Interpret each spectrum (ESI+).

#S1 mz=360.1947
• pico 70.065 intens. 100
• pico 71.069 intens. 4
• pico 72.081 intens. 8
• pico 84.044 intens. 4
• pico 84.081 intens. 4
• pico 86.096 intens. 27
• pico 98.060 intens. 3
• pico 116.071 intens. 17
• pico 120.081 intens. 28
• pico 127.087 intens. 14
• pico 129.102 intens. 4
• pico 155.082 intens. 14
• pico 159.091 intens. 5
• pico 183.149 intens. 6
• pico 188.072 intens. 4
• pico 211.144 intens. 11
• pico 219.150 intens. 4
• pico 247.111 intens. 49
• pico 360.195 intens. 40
C16H30N3O4S+; most likely C16H29N3O4S as [M+H]+. No structure assigned. Observed at 288 s.
Peak assignments: 70.065 C4H8N+ | 72.081 C4H10N+ | 84.081 C5H10N+ | 86.096 C5H12N+ | 116.071 C5H10NO2+ | 120.081 C8H10N+ | 127.087 C6H11N2O+ | 129.102 C6H13N2O+ | 155.082 C7H11N2O2+ | 159.091 C10H11N2+ | 183.149 C10H19N2O+ | 211.144 C11H19N2O2+ | 219.150 C13H19N2O+ | 247.111 C10H19N2O3S+ | 360.195 C16H30N3O4S+ (precursor)

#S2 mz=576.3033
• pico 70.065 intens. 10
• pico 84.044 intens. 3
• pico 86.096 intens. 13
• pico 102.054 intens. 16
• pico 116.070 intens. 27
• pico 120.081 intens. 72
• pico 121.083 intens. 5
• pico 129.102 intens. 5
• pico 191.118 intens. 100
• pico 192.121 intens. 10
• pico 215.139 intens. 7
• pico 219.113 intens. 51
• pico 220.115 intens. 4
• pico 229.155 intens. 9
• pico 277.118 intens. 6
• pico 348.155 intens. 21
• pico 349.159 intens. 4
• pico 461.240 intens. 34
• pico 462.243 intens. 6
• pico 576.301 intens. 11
C28H42N5O8+; most likely C28H41N5O8 as [M+H]+. No structure assigned. Observed at 417 s.
Peak assignments: 70.065 C4H8N+ | 86.096 C5H12N+ | 102.054 C4H8NO2+ | 116.070 C5H10NO2+ | 120.081 C8H10N+ | 129.102 C6H13N2O+ | 191.118 C11H15N2O+ | 215.139 C10H19N2O3+ | 219.113 C12H15N2O2+ | 229.155 C11H21N2O3+ | 277.118 C14H17N2O4+ | 348.155 C17H22N3O5+ | 461.240 C23H33N4O6+ | 576.301 C28H42N5O8+ (precursor)

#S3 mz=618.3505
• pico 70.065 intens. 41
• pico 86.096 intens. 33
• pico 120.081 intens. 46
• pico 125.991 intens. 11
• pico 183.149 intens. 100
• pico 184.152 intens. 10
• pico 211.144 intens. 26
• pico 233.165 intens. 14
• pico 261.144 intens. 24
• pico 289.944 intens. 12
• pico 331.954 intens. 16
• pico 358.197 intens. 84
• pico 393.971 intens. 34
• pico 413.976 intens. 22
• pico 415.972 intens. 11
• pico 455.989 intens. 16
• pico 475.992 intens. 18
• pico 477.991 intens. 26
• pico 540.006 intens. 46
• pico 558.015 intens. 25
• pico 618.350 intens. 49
C31H48N5O8+; most likely C31H47N5O8 as [M+H]+. No structure assigned. Class: Polypeptides. Observed at 403 s.
Peak assignments: 70.065 C4H8N+ | 86.096 C5H12N+ | 120.081 C8H10N+ | 183.149 C10H19N2O+ | 211.144 C11H19N2O2+ | 233.165 C14H21N2O+ | 261.144 C11H21N2O5+ | 358.197 C16H28N3O6+ | 618.350 C31H48N5O8+ (precursor)

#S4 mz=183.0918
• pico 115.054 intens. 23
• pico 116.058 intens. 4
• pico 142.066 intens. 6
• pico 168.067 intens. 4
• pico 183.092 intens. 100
C12H10N2, seen as [M+H]+; assigned to Harman, Cc1nccc2c1[nH]c1ccccc12. Class: Harmala alkaloids. Observed at 313 s.
Peak assignments: 115.054 C9H7+ | 142.066 C10H8N+ | 168.067 C11H8N2+• | 183.092 C12H11N2+ (precursor)
Ranked candidates for C12H10N2 [M+H]+: 0.92 Harman, Cc1nccc2c1[nH]c1ccccc12 | 0.08 none of these

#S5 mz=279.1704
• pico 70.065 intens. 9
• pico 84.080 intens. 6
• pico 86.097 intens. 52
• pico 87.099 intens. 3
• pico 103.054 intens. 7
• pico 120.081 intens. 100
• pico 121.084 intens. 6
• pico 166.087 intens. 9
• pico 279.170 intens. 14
[M+H]+ of H-Leu-Phe-OH (C15H22N2O3); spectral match. CC(C)CC(N)C(=O)NC(Cc1ccccc1)C(=O)O Alternative with the same formula: H-Phe-Leu-OH (CC(C)CC(NC(=O)C(N)Cc1ccccc1)C(=O)O). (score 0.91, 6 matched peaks). Observed at 324 s.
Peak assignments: 84.080 C5H10N+ | 86.097 C5H12N+ | 103.054 C8H7+ | 120.081 C8H10N+ | 166.087 C9H12NO2+ | 279.170 C15H23N2O3+ (precursor)

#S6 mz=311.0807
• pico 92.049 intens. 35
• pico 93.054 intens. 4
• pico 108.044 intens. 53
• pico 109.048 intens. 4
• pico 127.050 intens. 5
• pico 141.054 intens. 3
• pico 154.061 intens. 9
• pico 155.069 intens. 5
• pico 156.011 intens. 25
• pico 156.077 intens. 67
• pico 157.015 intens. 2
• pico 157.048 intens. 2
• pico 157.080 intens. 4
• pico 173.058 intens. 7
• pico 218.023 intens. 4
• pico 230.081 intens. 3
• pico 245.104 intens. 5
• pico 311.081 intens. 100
Sulfadimethoxine, C12H14N4O4S, [M+H]+, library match (level 2). SMILES COc1cc(NS(=O)(=O)c2ccc(N)cc2)nc(OC)n1 Could also be Sulfadoxine (COc1ncnc(NS(=O)(=O)c2ccc(N)cc2)c1OC). Compound class: Benzenoids / Benzene and substituted derivatives. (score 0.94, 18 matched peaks). Observed at 421 s.
Peak assignments: 92.049 C6H6N+ | 108.044 C6H6NO+ | 127.050 C5H7N2O2+ | 141.054 C7H9O3+ | 154.061 C6H8N3O2+ | 156.011 C6H6NO2S+ | 156.077 C6H10N3O2+ | 173.058 C9H7N3O+• | 218.023 C6H8N3O4S+ | 245.104 C12H13N4O2+ | 311.081 C12H15N4O4S+ (precursor)

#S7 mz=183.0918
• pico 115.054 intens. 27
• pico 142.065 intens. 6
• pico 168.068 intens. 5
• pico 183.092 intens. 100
C12H10N2, seen as [M+H]+; assigned to Harman, Cc1nccc2c1[nH]c1ccccc12. Observed at 314 s.
Peak assignments: 115.054 C9H7+ | 142.065 C10H8N+ | 168.068 C11H8N2+• | 183.092 C12H11N2+ (precursor)
Ranked candidates for C12H10N2 [M+H]+: 0.92 Harman, Cc1nccc2c1[nH]c1ccccc12 | 0.08 none of these

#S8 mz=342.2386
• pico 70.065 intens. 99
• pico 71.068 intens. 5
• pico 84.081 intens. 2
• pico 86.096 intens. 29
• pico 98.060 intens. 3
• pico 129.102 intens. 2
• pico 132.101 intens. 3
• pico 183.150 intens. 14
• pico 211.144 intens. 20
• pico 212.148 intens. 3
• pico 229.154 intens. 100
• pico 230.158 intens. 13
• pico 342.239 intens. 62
[M+H]+, C17H31N3O4, CCC(C)C(N)C(=O)N1CCCC1C(=O)NC(C(=O)O)C(C)CC, diprotin A [level 2] Regioisomers cannot be ruled out by MS2. Class: Carboxylic acids and derivatives. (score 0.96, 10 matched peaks). Observed at 340 s.
Peak assignments: 70.065 C4H8N+ | 84.081 C5H10N+ | 86.096 C5H12N+ | 98.060 C5H8NO+ | 129.102 C6H13N2O+ | 132.101 C6H14NO2+ | 183.150 C10H19N2O+ | 211.144 C11H19N2O2+ | 229.154 C11H21N2O3+ | 342.239 C17H32N3O4+ (precursor)

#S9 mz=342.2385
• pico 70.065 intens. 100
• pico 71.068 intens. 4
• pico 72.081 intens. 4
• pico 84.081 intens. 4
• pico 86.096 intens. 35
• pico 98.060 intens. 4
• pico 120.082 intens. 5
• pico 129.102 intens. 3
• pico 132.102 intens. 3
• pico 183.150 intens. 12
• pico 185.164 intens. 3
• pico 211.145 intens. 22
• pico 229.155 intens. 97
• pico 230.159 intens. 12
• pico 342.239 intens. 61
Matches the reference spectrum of diprotin A. Formula C17H31N3O4, ion [M+H]+, structure CCC(C)C(N)C(=O)N1CCCC1C(=O)NC(C(=O)O)C(C)CC. A positional isomer or stereoisomer could give the same spectrum. Compound class: Carboxylic acids and derivatives. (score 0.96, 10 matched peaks). Observed at 343 s.
Peak assignments: 70.065 C4H8N+ | 72.081 C4H10N+ | 84.081 C5H10N+ | 86.096 C5H12N+ | 98.060 C5H8NO+ | 129.102 C6H13N2O+ | 132.102 C6H14NO2+ | 183.150 C10H19N2O+ | 211.145 C11H19N2O2+ | 229.155 C11H21N2O3+ | 342.239 C17H32N3O4+ (precursor)

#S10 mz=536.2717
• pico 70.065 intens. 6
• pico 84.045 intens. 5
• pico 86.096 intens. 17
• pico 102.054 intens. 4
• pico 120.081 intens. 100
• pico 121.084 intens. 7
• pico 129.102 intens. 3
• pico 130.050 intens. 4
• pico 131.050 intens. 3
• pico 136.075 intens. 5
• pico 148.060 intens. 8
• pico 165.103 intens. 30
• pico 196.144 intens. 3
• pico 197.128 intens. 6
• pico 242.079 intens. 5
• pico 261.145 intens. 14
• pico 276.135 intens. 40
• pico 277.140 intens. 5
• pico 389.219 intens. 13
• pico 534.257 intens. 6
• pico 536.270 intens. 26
C25H38N5O8+; most likely C25H37N5O8 as [M+H]+. No structure assigned. Class: Polypeptides. Observed at 335 s.
Peak assignments: 70.065 C4H8N+ | 84.045 C4H6NO+ | 86.096 C5H12N+ | 120.081 C8H10N+ | 130.050 C5H8NO3+ | 136.075 C8H10NO+ | 148.060 C5H10NO4+ | 165.103 C9H13N2O+ | 197.128 C10H17N2O2+ | 276.135 C14H18N3O3+ | 389.219 C20H29N4O4+ | 536.270 C25H38N5O8+ (precursor)
Ranked candidates for C25H37N5O8 [M+H]+: 0.07 CC(C)CC(NC(=O)C(CCC(N)=O)NC(=O)C(N)Cc1ccccc1)C(=O)NC(CCC(=O)O)C(=O)O (in silico) | 0.06 CCC(C)C(NC(=O)C(CCC(N)=O)NC(=O)C(N)Cc1ccccc1)C(=O)NC(CCC(=O)O)C(=O)O (in silico) | 0.87 none of these

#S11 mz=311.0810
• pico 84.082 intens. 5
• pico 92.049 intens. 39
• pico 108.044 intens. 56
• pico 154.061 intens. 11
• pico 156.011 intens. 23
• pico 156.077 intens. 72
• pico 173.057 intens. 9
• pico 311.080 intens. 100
[M+H]+, C12H14N4O4S, COc1cc(NS(=O)(=O)c2ccc(N)cc2)nc(OC)n1, Sulfadimethoxine [level 2] Ambiguous: Sulfadoxine (COc1ncnc(NS(=O)(=O)c2ccc(N)cc2)c1OC) fits too. Belongs to Benzenoids > Benzene and substituted derivatives. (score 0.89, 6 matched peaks). Observed at 410 s.
Peak assignments: 92.049 C6H6N+ | 108.044 C6H6NO+ | 154.061 C6H8N3O2+ | 156.011 C6H6NO2S+ | 156.077 C6H10N3O2+ | 173.057 C9H7N3O+• | 311.080 C12H15N4O4S+ (precursor)

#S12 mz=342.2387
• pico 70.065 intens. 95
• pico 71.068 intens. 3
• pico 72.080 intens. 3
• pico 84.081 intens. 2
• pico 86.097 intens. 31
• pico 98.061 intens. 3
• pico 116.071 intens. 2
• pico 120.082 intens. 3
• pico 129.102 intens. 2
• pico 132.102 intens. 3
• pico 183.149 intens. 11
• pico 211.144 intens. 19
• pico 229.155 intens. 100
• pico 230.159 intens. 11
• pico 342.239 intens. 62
Level 2: diprotin A | C17H31N3O4 | [M+H]+ | CCC(C)C(N)C(=O)N1CCCC1C(=O)NC(C(=O)O)C(C)CC A positional isomer or stereoisomer could give the same spectrum. (Organic acids and derivatives > Carboxylic acids and derivatives). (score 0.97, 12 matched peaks). Observed at 341 s.
Peak assignments: 70.065 C4H8N+ | 72.080 C4H10N+ | 84.081 C5H10N+ | 86.097 C5H12N+ | 98.061 C5H8NO+ | 116.071 C5H10NO2+ | 129.102 C6H13N2O+ | 132.102 C6H14NO2+ | 183.149 C10H19N2O+ | 211.144 C11H19N2O2+ | 229.155 C11H21N2O3+ | 342.239 C17H32N3O4+ (precursor)

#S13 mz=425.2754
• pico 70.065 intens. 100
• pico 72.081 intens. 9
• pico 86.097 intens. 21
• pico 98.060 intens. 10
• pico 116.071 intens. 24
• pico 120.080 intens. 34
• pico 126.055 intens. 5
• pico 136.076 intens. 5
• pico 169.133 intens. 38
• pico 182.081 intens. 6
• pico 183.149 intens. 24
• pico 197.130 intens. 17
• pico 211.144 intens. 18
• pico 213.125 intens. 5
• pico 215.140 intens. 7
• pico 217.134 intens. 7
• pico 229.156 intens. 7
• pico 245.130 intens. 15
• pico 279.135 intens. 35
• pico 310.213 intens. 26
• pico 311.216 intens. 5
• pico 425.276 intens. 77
C21H37N4O5+; most likely C21H36N4O5 as [M+H]+. No structure assigned. Observed at 343 s.
Peak assignments: 70.065 C4H8N+ | 72.081 C4H10N+ | 86.097 C5H12N+ | 98.060 C5H8NO+ | 116.071 C5H10NO2+ | 120.080 C8H10N+ | 126.055 C6H8NO2+ | 136.076 C8H10NO+ | 169.133 C9H17N2O+ | 182.081 C9H12NO3+ | 183.149 C10H19N2O+ | 211.144 C11H19N2O2+ | 215.140 C10H19N2O3+ | 217.134 C13H17N2O+ | 310.213 C16H28N3O3+ | 425.276 C21H37N4O5+ (precursor)
Ranked candidates for C21H36N4O5 [M+H]+: 0.11 CC(C)CC(N)C(=O)N1CCCC1C(=O)NC(C(=O)N1CCCC1C(=O)O)C(C)C (in silico) | 0.03 CCC(C)C(N)C(=O)N1CCCC1C(=O)NC(C(=O)N1CCCC1C(=O)O)C(C)C (in silico) | 0.86 none of these

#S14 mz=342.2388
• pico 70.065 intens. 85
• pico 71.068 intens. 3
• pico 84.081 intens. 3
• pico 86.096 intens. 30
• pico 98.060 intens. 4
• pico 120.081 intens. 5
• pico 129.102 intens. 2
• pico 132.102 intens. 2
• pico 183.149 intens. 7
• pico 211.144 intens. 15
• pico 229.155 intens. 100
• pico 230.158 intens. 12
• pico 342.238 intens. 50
Putatively diprotin A (C17H31N3O4, [M+H]+): CCC(C)C(N)C(=O)N1CCCC1C(=O)NC(C(=O)O)C(C)CC Regioisomers cannot be ruled out by MS2. (Organic acids and derivatives > Carboxylic acids and derivatives). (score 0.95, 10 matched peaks). Observed at 326 s.
Peak assignments: 70.065 C4H8N+ | 84.081 C5H10N+ | 86.096 C5H12N+ | 98.060 C5H8NO+ | 129.102 C6H13N2O+ | 132.102 C6H14NO2+ | 183.149 C10H19N2O+ | 211.144 C11H19N2O2+ | 229.155 C11H21N2O3+ | 342.238 C17H32N3O4+ (precursor)

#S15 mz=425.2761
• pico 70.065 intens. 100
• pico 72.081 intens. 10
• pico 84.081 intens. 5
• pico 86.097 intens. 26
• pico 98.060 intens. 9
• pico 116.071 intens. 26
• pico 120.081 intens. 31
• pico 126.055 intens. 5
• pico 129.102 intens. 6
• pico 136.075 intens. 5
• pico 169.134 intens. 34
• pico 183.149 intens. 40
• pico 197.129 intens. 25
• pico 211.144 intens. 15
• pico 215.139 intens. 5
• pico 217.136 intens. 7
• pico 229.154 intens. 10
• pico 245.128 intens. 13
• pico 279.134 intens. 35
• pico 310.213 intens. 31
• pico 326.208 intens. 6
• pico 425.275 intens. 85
C21H37N4O5+; most likely C21H36N4O5 as [M+H]+. No structure assigned. Observed at 342 s.
Peak assignments: 70.065 C4H8N+ | 72.081 C4H10N+ | 84.081 C5H10N+ | 86.097 C5H12N+ | 98.060 C5H8NO+ | 116.071 C5H10NO2+ | 120.081 C8H10N+ | 126.055 C6H8NO2+ | 129.102 C6H13N2O+ | 169.134 C9H17N2O+ | 183.149 C10H19N2O+ | 197.129 C10H17N2O2+ | 211.144 C11H19N2O2+ | 215.139 C10H19N2O3+ | 229.154 C11H21N2O3+ | 279.134 C14H19N2O4+ | 310.213 C16H28N3O3+ | 425.275 C21H37N4O5+ (precursor)
Ranked candidates for C21H36N4O5 [M+H]+: 0.11 CC(C)CC(N)C(=O)N1CCCC1C(=O)NC(C(=O)N1CCCC1C(=O)O)C(C)C (in silico) | 0.03 CCC(C)C(N)C(=O)N1CCCC1C(=O)NC(C(=O)N1CCCC1C(=O)O)C(C)C (in silico) | 0.86 none of these

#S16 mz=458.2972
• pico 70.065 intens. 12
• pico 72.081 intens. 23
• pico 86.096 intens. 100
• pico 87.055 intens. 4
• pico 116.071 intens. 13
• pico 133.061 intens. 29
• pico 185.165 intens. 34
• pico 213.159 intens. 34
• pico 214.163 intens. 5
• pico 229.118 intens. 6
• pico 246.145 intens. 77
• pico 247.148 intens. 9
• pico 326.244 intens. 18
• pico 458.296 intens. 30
C21H40N5O6+; most likely C21H39N5O6 as [M+H]+. No structure assigned. Observed at 295 s.
Peak assignments: 70.065 C4H8N+ | 72.081 C4H10N+ | 86.096 C5H12N+ | 87.055 C3H7N2O+ | 116.071 C5H10NO2+ | 133.061 C4H9N2O3+ | 185.165 C10H21N2O+ | 213.159 C11H21N2O2+ | 229.118 C10H17N2O4+ | 246.145 C10H20N3O4+ | 326.244 C17H32N3O3+ | 458.296 C21H40N5O6+ (precursor)

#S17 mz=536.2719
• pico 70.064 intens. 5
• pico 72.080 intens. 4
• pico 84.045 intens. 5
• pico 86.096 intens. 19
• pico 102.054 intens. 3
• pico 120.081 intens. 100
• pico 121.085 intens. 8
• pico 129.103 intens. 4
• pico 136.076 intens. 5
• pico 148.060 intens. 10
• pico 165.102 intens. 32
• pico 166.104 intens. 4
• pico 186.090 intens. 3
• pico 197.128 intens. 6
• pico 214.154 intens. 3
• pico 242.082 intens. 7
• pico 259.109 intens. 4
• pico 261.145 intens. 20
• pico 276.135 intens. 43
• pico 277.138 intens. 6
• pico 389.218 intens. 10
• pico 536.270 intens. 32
C25H38N5O8+; most likely C25H37N5O8 as [M+H]+. No structure assigned. Class: Polypeptides. Observed at 336 s.
Peak assignments: 70.064 C4H8N+ | 84.045 C4H6NO+ | 86.096 C5H12N+ | 120.081 C8H10N+ | 136.076 C8H10NO+ | 148.060 C5H10NO4+ | 165.102 C9H13N2O+ | 197.128 C10H17N2O2+ | 242.082 C14H12NO3+ | 261.145 C11H21N2O5+ | 276.135 C14H18N3O3+ | 389.218 C20H29N4O4+ | 536.270 C25H38N5O8+ (precursor)
Ranked candidates for C25H37N5O8 [M+H]+: 0.07 CC(C)CC(NC(=O)C(CCC(N)=O)NC(=O)C(N)Cc1ccccc1)C(=O)NC(CCC(=O)O)C(=O)O (in silico) | 0.06 CCC(C)C(NC(=O)C(CCC(N)=O)NC(=O)C(N)Cc1ccccc1)C(=O)NC(CCC(=O)O)C(=O)O (in silico) | 0.87 none of these

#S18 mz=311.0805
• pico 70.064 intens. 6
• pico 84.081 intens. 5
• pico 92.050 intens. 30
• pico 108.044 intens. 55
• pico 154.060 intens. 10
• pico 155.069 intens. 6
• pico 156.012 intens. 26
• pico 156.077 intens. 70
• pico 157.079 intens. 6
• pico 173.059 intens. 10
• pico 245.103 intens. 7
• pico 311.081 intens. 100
Sulfadimethoxine, C12H14N4O4S, [M+H]+, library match (level 2). SMILES COc1cc(NS(=O)(=O)c2ccc(N)cc2)nc(OC)n1 Could also be Sulfadoxine (COc1ncnc(NS(=O)(=O)c2ccc(N)cc2)c1OC). Belongs to Benzene and substituted derivatives. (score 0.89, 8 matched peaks). Observed at 412 s.
Peak assignments: 92.050 C6H6N+ | 108.044 C6H6NO+ | 156.012 C6H6NO2S+ | 156.077 C6H10N3O2+ | 245.103 C12H13N4O2+ | 311.081 C12H15N4O4S+ (precursor)

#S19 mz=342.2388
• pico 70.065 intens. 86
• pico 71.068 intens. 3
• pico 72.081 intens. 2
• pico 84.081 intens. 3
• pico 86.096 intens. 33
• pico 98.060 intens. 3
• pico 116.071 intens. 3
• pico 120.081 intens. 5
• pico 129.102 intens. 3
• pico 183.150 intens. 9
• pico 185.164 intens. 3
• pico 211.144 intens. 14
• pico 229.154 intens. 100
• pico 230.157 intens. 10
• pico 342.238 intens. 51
[M+H]+, C17H31N3O4, CCC(C)C(N)C(=O)N1CCCC1C(=O)NC(C(=O)O)C(C)CC, diprotin A [level 2] Isomers are not excluded. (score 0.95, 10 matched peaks). Observed at 328 s.
Peak assignments: 70.065 C4H8N+ | 72.081 C4H10N+ | 84.081 C5H10N+ | 86.096 C5H12N+ | 98.060 C5H8NO+ | 116.071 C5H10NO2+ | 129.102 C6H13N2O+ | 183.150 C10H19N2O+ | 211.144 C11H19N2O2+ | 229.154 C11H21N2O3+ | 342.238 C17H32N3O4+ (precursor)

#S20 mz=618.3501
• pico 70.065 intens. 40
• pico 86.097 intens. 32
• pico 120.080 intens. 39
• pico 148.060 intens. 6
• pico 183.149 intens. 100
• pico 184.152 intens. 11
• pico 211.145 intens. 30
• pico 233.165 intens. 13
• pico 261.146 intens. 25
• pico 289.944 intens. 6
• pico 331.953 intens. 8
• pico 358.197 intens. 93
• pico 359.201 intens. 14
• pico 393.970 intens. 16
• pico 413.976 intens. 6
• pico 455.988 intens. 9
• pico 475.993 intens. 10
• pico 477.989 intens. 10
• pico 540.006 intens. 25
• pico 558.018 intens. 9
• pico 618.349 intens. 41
C31H48N5O8+; most likely C31H47N5O8 as [M+H]+. No structure assigned. Class: Polypeptides. Observed at 401 s.
Peak assignments: 70.065 C4H8N+ | 86.097 C5H12N+ | 120.080 C8H10N+ | 148.060 C5H10NO4+ | 183.149 C10H19N2O+ | 211.145 C11H19N2O2+ | 233.165 C14H21N2O+ | 358.197 C16H28N3O6+ | 618.349 C31H48N5O8+ (precursor)

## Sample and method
Organism or sample type: Vibrio coralliilyticus
MS platform: impact II
Study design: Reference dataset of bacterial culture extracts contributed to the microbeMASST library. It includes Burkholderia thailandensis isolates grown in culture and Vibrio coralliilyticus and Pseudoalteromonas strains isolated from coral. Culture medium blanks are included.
Run details: material: bacterial culture from coral isolate; extract: fresh (wet) material
